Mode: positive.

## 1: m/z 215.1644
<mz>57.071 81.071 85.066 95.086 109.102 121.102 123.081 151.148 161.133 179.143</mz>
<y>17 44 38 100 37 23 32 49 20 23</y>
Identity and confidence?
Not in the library, but it fragments like 3-Hydroxydecanoic acid (CCCCCCCC(O)CC(=O)O) offset by +26.0157 = +C2H2. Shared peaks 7, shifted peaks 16. Likely C12H22O3, observed as [M+H]+. The link is tentative. Retention time: 14.3 min.
Peak assignments: 57.071 C4H9+; 81.071 C6H9+; 85.066 C5H9O+; 95.086 C7H11+; 109.102 C8H13+; 121.102 C9H13+ (loss of C3H10O3); 161.133 C12H17+ (loss of 3 H2O); 179.143 C12H19O+ (loss of 2 H2O)

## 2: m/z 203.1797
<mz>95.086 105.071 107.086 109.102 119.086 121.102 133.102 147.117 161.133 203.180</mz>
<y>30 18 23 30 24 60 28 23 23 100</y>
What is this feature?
Composition C15H23+; not identified further. Confidence 1.00. Retention time: 14.3 min.
Peak assignments: 95.086 C7H11+; 105.071 C8H9+ (loss of C7H14); 107.086 C8H11+ (loss of C7H12); 109.102 C8H13+ (loss of C7H10); 119.086 C9H11+ (loss of C6H12); 121.102 C9H13+ (loss of C6H10); 133.102 C10H13+ (loss of C5H10); 147.117 C11H15+ (loss of C4H8); 161.133 C12H17+ (loss of C3H6); 203.180 precursor

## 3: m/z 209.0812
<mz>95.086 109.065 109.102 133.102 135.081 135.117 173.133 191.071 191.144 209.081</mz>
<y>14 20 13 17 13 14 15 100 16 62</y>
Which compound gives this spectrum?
Composition C11H13O4+; not identified further. Confidence 1.00. Retention time: 14.4 min.
Peak assignments: 95.086 C7H11+; 109.065 C7H9O+; 109.102 C8H13+ (loss of C3O4); 135.081 C9H11O+ (loss of C2H2O3); 191.071 C11H11O3+ (loss of H2O); 209.081 precursor

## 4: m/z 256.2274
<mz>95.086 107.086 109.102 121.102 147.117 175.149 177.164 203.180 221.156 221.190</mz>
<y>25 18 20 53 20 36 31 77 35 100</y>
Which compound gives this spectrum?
Composition C15H30NO2+; not identified further. Confidence 1.00. Retention time: 14.4 min.
Peak assignments: 95.086 C7H11+; 107.086 C8H11+; 109.102 C8H13+; 121.102 C9H13+; 175.149 C13H19+ (loss of C2H11NO2); 177.164 C13H21+ (loss of C2H9NO2); 203.180 C15H23+ (loss of 2 H2O + NH3); 221.190 C15H25O+ (loss of H2O + NH3)

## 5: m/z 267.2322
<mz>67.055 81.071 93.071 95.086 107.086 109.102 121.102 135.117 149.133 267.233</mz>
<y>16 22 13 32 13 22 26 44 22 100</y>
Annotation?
Composition C17H31O2+; not identified further. Confidence 1.00. Retention time: 14.4 min.
Peak assignments: 67.055 C5H7+; 81.071 C6H9+; 93.071 C7H9+; 95.086 C7H11+; 107.086 C8H11+; 109.102 C8H13+; 121.102 C9H13+; 135.117 C10H15+; 149.133 C11H17+; 267.233 precursor

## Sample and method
Sample origin: Mus musculus
Instrument: Q-Exactive
Study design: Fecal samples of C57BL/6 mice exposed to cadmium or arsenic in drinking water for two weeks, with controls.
Medium: drinking water
Strain: C57BL/6
Time: 2 weeks exposure
Material: feces
Method: nanoLC Q-Exactive positive DDA
Dataset: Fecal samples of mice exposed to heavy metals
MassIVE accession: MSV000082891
